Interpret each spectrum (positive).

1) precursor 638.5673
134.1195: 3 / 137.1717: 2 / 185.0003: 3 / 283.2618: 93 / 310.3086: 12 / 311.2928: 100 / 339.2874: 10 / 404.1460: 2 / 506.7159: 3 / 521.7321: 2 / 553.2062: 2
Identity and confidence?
C39H76NO5+; most likely C39H72O5 as [M+NH4]+. No structure assigned. Likely class: Glycerolipids. Confidence 0.98. tR 61.8 min.
Annotated peaks: 339.2874: C21H39O3+ | 311.2928: C20H39O2+ | 310.3086: C20H40NO+ | 283.2618: C18H35O2+

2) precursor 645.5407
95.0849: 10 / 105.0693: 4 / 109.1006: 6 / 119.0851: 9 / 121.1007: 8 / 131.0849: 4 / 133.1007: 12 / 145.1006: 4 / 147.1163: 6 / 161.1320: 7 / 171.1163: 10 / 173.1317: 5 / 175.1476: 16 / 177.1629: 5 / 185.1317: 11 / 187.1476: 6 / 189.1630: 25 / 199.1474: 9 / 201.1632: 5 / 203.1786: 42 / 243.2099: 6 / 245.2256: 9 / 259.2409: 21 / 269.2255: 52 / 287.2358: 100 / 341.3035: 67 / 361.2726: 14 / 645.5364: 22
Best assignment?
C41H73O5+; most likely C41H72O5 as [M+H]+. No structure assigned. Confidence 1.00. tR 62.0 min.
Annotated peaks: 645.5364: C41H73O5+ precursor | 361.2726: C23H37O3+ | 341.3035: C21H41O3+ | 287.2358: C20H31O+ | 269.2255: C20H29+ | 259.2409: C19H31+ | 245.2256: C18H29+ | 243.2099: C18H27+ | 203.1786: C15H23+ | 201.1632: C15H21+ | 199.1474: C15H19+ | 189.1630: C14H21+ | 187.1476: C14H19+ | 185.1317: C14H17+ | 177.1629: C13H21+ | 175.1476: C13H19+ | 173.1317: C13H17+ | 171.1163: C13H15+ | 161.1320: C12H17+ | 147.1163: C11H15+ | 145.1006: C11H13+ | 133.1007: C10H13+ | 131.0849: C10H11+ | 121.1007: C9H13+ | 119.0851: C9H11+ | 109.1006: C8H13+ | 105.0693: C8H9+ | 95.0849: C7H11+

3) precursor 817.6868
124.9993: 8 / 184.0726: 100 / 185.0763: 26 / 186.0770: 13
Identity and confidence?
No annotation. tR 62.0 min.

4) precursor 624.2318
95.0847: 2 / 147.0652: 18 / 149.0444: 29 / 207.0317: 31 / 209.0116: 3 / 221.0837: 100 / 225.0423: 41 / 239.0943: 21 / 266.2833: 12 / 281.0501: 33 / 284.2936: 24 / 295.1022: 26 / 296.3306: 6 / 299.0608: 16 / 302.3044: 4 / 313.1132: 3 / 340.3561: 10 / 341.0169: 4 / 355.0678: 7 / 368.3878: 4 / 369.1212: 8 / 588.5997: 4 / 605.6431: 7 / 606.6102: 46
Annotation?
Unassigned. tR 62.1 min.

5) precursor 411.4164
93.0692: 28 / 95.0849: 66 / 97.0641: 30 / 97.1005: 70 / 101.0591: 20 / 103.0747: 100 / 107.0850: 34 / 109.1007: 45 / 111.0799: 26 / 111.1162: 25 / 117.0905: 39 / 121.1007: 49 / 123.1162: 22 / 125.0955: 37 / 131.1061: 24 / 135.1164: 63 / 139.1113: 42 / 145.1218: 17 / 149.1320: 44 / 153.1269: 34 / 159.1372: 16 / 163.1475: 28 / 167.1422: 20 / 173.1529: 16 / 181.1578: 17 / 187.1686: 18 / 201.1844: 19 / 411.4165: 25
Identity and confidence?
The ion is C27H55O2+. Likely class: Fatty Acyls. Confidence 0.91. tR 62.9 min.
Annotated peaks: 411.4165: C27H55O2+ precursor | 201.1844: C12H25O2+ | 187.1686: C11H23O2+ | 181.1578: C12H21O+ | 173.1529: C10H21O2+ | 167.1422: C11H19O+ | 163.1475: C12H19+ | 159.1372: C9H19O2+ | 153.1269: C10H17O+ | 149.1320: C11H17+ | 145.1218: C8H17O2+ | 139.1113: C9H15O+ | 135.1164: C10H15+ | 131.1061: C7H15O2+ | 125.0955: C8H13O+ | 123.1162: C9H15+ | 121.1007: C9H13+ | 117.0905: C6H13O2+ | 111.1162: C8H15+ | 111.0799: C7H11O+ | 109.1007: C8H13+ | 107.0850: C8H11+ | 103.0747: C5H11O2+ | 101.0591: C5H9O2+ | 97.1005: C7H13+ | 97.0641: C6H9O+ | 95.0849: C7H11+ | 93.0692: C7H9+

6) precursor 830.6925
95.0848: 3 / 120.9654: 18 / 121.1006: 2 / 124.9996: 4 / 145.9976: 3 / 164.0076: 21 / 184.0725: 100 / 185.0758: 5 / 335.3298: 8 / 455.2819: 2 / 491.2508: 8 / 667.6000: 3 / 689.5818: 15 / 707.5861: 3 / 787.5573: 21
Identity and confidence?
ether phosphatidylcholine; PC O-40:1; C48H96NO7P; [M+H]+. Only the total of carbons and double bonds is known. tR 62.9 min.
Annotated peaks: 689.5818: C40H82O6P+ (C8H15NO lost) | 335.3298: C23H43O+ | 184.0725: C5H15NO4P+

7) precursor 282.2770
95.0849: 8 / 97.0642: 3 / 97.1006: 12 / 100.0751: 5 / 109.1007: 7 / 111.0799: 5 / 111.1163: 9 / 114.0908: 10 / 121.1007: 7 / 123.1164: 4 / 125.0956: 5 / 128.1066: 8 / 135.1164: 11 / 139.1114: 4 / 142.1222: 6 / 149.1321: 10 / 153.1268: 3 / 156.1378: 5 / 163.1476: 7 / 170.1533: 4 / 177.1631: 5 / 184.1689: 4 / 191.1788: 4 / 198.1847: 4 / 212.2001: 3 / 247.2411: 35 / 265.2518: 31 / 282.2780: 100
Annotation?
[M+H]+ of FA 18:1 amide, C18H35NO; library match, given at the level the spectrum supports. tR 63.3 min.
Annotated peaks: 282.2780: C18H36NO+ precursor | 265.2518: C18H33O+ (NH3 lost) | 247.2411: C18H31+ (H2O + NH3 lost) | 212.2001: C13H26NO+ (C5H10 lost) | 198.1847: C12H24NO+ (C6H12 lost) | 184.1689: C11H22NO+ (C7H14 lost) | 170.1533: C10H20NO+ (C8H16 lost) | 156.1378: C9H18NO+ (C9H18 lost) | 153.1268: C10H17O+ (C8H19N lost) | 149.1321: C11H17+ (C7H19NO lost) | 142.1222: C8H16NO+ (C10H20 lost) | 139.1114: C9H15O+ (C9H21N lost) | 135.1164: C10H15+ (C8H21NO lost) | 128.1066: C7H14NO+ (C11H22 lost) | 125.0956: C8H13O+ (C10H23N lost) | 123.1164: C9H15+ (C9H21NO lost) | 121.1007: C9H13+ (C9H23NO lost) | 114.0908: C6H12NO+ (C12H24 lost) | 111.1163: C8H15+ (C10H21NO lost) | 111.0799: C7H11O+ (C11H25N lost) | 109.1007: C8H13+ (C10H23NO lost) | 100.0751: C5H10NO+ (C13H26 lost) | 97.1006: C7H13+ (C11H23NO lost) | 97.0642: C6H9O+ (C12H27N lost) | 95.0849: C7H11+ (C11H25NO lost)

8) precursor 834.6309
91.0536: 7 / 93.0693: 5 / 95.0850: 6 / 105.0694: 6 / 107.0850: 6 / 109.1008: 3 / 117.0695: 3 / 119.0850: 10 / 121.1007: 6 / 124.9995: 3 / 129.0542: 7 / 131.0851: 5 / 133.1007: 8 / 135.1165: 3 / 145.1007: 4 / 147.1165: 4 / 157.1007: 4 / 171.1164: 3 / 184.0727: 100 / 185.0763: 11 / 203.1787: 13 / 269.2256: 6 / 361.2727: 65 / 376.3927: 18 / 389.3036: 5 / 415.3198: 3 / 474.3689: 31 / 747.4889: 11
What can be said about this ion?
The ion is C49H89NO7P+. Likely class: Glycerophospholipids. Confidence 0.93. tR 63.4 min.
Annotated peaks: 474.3689: C26H53NO4P+ | 389.3036: C25H41O3+ | 376.3927: C26H50N+ | 361.2727: C23H37O3+ | 269.2256: C20H29+ | 203.1787: C15H23+ | 184.0727: C5H15NO4P+ | 147.1165: C11H15+ | 133.1007: C10H13+ | 131.0851: C10H11+ | 129.0542: C6H9O3+ | 121.1007: C9H13+ | 119.0850: C9H11+ | 107.0850: C8H11+ | 105.0694: C8H9+ | 95.0850: C7H11+ | 93.0693: C7H9+ | 91.0536: C7H7+

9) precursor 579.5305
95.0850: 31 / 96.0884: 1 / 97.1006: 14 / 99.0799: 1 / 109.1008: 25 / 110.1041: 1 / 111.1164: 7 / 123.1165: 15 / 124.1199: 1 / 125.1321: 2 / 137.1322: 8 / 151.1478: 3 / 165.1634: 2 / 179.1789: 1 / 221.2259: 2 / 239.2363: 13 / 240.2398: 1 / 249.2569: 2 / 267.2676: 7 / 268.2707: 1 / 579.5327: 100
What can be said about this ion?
The ion is C37H71O4+. Likely class: Glycerolipids. Confidence 1.00. tR 63.5 min.
Annotated peaks: 579.5327: C37H71O4+ precursor | 267.2676: C18H35O+ | 249.2569: C18H33+ | 239.2363: C16H31O+ | 221.2259: C16H29+ | 165.1634: C12H21+ | 151.1478: C11H19+ | 137.1322: C10H17+ | 125.1321: C9H17+ | 123.1165: C9H15+ | 111.1164: C8H15+ | 109.1008: C8H13+ | 97.1006: C7H13+ | 95.0850: C7H11+

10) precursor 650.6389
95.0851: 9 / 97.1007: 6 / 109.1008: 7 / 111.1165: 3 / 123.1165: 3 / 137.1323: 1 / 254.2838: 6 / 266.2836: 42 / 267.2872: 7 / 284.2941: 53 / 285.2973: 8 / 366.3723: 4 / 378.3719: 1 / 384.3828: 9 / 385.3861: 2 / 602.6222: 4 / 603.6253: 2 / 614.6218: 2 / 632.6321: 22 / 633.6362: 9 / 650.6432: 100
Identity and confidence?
The ion is C42H84NO3+. Likely class: Sphingolipids. Confidence 1.00. tR 63.6 min.
Annotated peaks: 650.6432: C42H84NO3+ precursor | 632.6321: C42H82NO2+ (H2O lost) | 602.6222: C41H80NO+ (CH4O2 lost) | 384.3828: C24H50NO2+ | 366.3723: C24H48NO+ | 284.2941: C18H38NO+ | 266.2836: C18H36N+ | 254.2838: C17H36N+ | 123.1165: C9H15+ | 111.1165: C8H15+ | 109.1008: C8H13+ | 97.1007: C7H13+ | 95.0851: C7H11+

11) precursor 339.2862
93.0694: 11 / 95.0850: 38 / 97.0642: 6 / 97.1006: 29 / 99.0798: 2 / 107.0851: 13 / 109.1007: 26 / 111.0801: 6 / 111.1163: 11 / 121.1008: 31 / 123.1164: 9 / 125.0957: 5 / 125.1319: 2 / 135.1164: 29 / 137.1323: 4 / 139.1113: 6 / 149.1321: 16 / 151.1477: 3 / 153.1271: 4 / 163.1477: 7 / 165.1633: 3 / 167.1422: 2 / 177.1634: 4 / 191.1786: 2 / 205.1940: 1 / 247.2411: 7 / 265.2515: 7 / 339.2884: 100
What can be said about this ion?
The ion is C21H39O3+. Confidence 1.00. tR 63.7 min.
Annotated peaks: 339.2884: C21H39O3+ precursor | 265.2515: C18H33O+ (C3H6O2 lost) | 247.2411: C18H31+ (C3H8O3 lost) | 191.1786: C14H23+ (C7H16O3 lost) | 177.1634: C13H21+ (C8H18O3 lost) | 167.1422: C11H19O+ (C10H20O2 lost) | 165.1633: C12H21+ (C9H18O3 lost) | 163.1477: C12H19+ (C9H20O3 lost) | 153.1271: C10H17O+ (C11H22O2 lost) | 151.1477: C11H19+ (C10H20O3 lost) | 149.1321: C11H17+ (C10H22O3 lost) | 139.1113: C9H15O+ | 137.1323: C10H17+ | 135.1164: C10H15+ | 125.1319: C9H17+ | 125.0957: C8H13O+ | 123.1164: C9H15+ | 121.1008: C9H13+ | 111.1163: C8H15+ | 111.0801: C7H11O+ | 109.1007: C8H13+ | 107.0851: C8H11+ | 99.0798: C6H11O+ | 97.1006: C7H13+ | 97.0642: C6H9O+ | 95.0850: C7H11+ | 93.0694: C7H9+

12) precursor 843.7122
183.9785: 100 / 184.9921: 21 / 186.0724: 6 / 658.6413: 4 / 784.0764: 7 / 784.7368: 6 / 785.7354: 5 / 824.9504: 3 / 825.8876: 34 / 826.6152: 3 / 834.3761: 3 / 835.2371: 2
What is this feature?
No confident match or formula. tR 63.8 min.

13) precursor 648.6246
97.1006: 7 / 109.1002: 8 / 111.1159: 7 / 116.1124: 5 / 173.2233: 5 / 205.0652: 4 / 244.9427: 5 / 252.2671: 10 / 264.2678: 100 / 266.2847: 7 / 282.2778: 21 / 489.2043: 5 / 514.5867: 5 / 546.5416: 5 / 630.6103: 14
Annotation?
ceramide; Cer 18:1;O2/24:1; C42H81NO3; [M+H]+. tR 63.9 min.
Annotated peaks: 282.2778: C18H36NO+ | 264.2678: C18H34N+ | 252.2671: C17H34N+ | 111.1159: C8H15+ | 109.1002: C8H13+ | 97.1006: C7H13+

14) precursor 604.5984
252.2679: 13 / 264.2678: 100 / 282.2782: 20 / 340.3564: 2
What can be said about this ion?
Head-group and chain ions give ceramide: Cer 18:1;O2/22:0, C40H79NO3, [M+H-H2O]+. Double-bond positions are not determined. tR 64.0 min.
Annotated peaks: 282.2782: C18H36NO+ | 264.2678: C18H34N+ | 252.2679: C17H34N+

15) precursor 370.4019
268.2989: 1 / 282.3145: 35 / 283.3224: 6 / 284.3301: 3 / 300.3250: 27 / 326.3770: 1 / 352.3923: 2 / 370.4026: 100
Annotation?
The ion is C24H52NO+. Likely class: Organonitrogen compounds. Confidence 0.99. tR 64.1 min.
Annotated peaks: 370.4026: C24H52NO+ precursor | 352.3923: C24H50N+ (H2O lost) | 300.3250: C19H42NO+ (C5H10 lost) | 284.3301: C19H42N+ (C5H10O lost) | 282.3145: C19H40N+ (C5H12O lost)

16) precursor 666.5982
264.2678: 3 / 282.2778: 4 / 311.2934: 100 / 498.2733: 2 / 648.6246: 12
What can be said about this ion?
C41H80NO5+; most likely C41H76O5 as [M+NH4]+. No structure assigned. Likely class: Glycerolipids. Confidence 0.99. tR 64.1 min.
Annotated peaks: 311.2934: C20H39O2+

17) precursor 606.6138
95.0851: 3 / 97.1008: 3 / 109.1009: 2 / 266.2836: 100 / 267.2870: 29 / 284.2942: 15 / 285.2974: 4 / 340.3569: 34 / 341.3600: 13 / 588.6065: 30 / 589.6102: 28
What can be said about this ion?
Level 3: related to Cer 40:1;O2, with -O (-15.9949 Da). (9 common, 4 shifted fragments) So [M+H]+ of C40H79NO2. Treat the relationship as a lead only. tR 64.2 min.
Annotated peaks: 588.6065: C40H78NO+ (H2O lost) | 340.3569: C22H46NO+ | 284.2942: C18H38NO+ | 266.2836: C18H36N+ | 109.1009: C8H13+ | 97.1008: C7H13+ | 95.0851: C7H11+

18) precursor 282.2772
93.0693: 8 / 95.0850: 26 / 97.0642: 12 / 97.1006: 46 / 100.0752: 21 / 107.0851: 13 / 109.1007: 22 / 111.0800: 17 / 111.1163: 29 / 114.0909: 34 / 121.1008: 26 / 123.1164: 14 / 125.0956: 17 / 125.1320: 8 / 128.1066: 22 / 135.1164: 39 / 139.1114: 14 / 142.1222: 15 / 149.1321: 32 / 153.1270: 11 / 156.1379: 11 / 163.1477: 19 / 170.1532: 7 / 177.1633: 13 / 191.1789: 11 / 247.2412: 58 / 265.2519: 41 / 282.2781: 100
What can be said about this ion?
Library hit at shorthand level: FA 18:1 amide | C18H35NO | [M+H]+. The chain is known only by its carbons and double bonds. Class: fatty acid amide. tR 64.4 min.
Annotated peaks: 282.2781: C18H36NO+ precursor | 265.2519: C18H33O+ (NH3 lost) | 247.2412: C18H31+ (H2O + NH3 lost) | 170.1532: C10H20NO+ (C8H16 lost) | 156.1379: C9H18NO+ (C9H18 lost) | 153.1270: C10H17O+ (C8H19N lost) | 149.1321: C11H17+ (C7H19NO lost) | 142.1222: C8H16NO+ (C10H20 lost) | 139.1114: C9H15O+ (C9H21N lost) | 135.1164: C10H15+ (C8H21NO lost) | 128.1066: C7H14NO+ (C11H22 lost) | 125.1320: C9H17+ (C9H19NO lost) | 125.0956: C8H13O+ (C10H23N lost) | 123.1164: C9H15+ (C9H21NO lost) | 121.1008: C9H13+ (C9H23NO lost) | 114.0909: C6H12NO+ (C12H24 lost) | 111.1163: C8H15+ (C10H21NO lost) | 111.0800: C7H11O+ (C11H25N lost) | 109.1007: C8H13+ (C10H23NO lost) | 107.0851: C8H11+ (C10H25NO lost) | 100.0752: C5H10NO+ (C13H26 lost) | 97.1006: C7H13+ (C11H23NO lost) | 97.0642: C6H9O+ (C12H27N lost) | 95.0850: C7H11+ (C11H25NO lost) | 93.0693: C7H9+ (C11H27NO lost)

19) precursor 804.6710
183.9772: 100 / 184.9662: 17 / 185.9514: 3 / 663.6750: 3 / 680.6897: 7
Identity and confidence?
No annotation. tR 64.5 min.

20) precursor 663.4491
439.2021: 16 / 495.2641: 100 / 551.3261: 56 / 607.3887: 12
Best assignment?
C42H63O4P, seen as [M+H]+. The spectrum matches Tris(2,4-di-tert-butylphenyl)phosphate, CC(C)(C)c1ccc(OP(=O)(Oc2ccc(C(C)(C)C)cc2C(C)(C)C)Oc2ccc(C(C)(C)C)cc2C(C)(C)C)c(C(C)(C)C)c1 (MSI level 2). tR 64.5 min.
Annotated peaks: 607.3887: C38H56O4P+ (C4H8 lost) | 551.3261: C34H48O4P+ (C8H16 lost) | 495.2641: C30H40O4P+ (C12H24 lost) | 439.2021: C26H32O4P+

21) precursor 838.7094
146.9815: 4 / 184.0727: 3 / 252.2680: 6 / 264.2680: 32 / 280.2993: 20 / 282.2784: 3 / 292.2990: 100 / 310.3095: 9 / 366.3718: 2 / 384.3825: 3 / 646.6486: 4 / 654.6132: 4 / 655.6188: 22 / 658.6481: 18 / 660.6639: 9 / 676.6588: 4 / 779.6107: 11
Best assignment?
Fragments are those of a hexosylceramide. Mass fits HexCer 44:2;O2, C50H95NO8, as [M+H]+. Only the total of carbons and double bonds is known. tR 64.8 min.
Annotated peaks: 676.6588: C44H86NO3+ (C6H10O5 lost) | 660.6639: C44H86NO2+ (C6H10O6 lost) | 658.6481: C44H84NO2+ (C6H12O6 lost) | 655.6188: C41H83O5+ (C9H13NO3 lost) | 646.6486: C43H84NO2+ (C7H12O6 lost) | 310.3095: C20H40NO+ | 292.2990: C20H38N+ | 280.2993: C19H38N+ | 264.2680: C18H34N+ | 252.2680: C17H34N+

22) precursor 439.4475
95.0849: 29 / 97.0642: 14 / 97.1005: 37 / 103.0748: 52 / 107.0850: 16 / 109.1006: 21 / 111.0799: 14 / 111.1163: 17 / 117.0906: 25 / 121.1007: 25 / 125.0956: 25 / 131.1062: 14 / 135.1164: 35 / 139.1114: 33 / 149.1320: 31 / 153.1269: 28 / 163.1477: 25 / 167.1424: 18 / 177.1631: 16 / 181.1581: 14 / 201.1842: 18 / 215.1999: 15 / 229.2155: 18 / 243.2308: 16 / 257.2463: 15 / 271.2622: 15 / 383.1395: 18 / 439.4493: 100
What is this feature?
C29H59O2+; most likely C29H58O2 as [M+H]+. No structure assigned. Confidence 0.95. tR 65.1 min.
Annotated peaks: 439.4493: C29H59O2+ precursor | 271.2622: C17H35O2+ (C12H24 lost) | 257.2463: C16H33O2+ (C13H26 lost) | 243.2308: C15H31O2+ (C14H28 lost) | 229.2155: C14H29O2+ | 215.1999: C13H27O2+ | 201.1842: C12H25O2+ | 181.1581: C12H21O+ | 177.1631: C13H21+ | 167.1424: C11H19O+ | 163.1477: C12H19+ | 153.1269: C10H17O+ | 149.1320: C11H17+ | 139.1114: C9H15O+ | 135.1164: C10H15+ | 131.1062: C7H15O2+ | 125.0956: C8H13O+ | 121.1007: C9H13+ | 117.0906: C6H13O2+ | 111.1163: C8H15+ | 111.0799: C7H11O+ | 109.1006: C8H13+ | 107.0850: C8H11+ | 103.0748: C5H11O2+ | 97.1005: C7H13+ | 97.0642: C6H9O+ | 95.0849: C7H11+
Ranked candidates for C29H58O2 [M+H]+: Methyl octacosanoate, CCCCCCCCCCCCCCCCCCCCCCCCCCCC(=O)OC, p=0.24 | ethyl heptacosanoate, CCCCCCCCCCCCCCCCCCCCCCCCCCC(=O)OCC, p=0.04 | pentyl tetracosanoate, CCCCCCCCCCCCCCCCCCCCCCCC(=O)OCCCCC, p=0.04 | something else, p=0.68

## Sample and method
Sample origin: Homo sapiens
Mass spectrometer: LTQ Orbitrap Velos
Treatment: MERS-CoV delta35 mutant infection
Time: 12 hours
Method: lipidomics, positive mode
Material: Calu-3 2B4 cells
Title: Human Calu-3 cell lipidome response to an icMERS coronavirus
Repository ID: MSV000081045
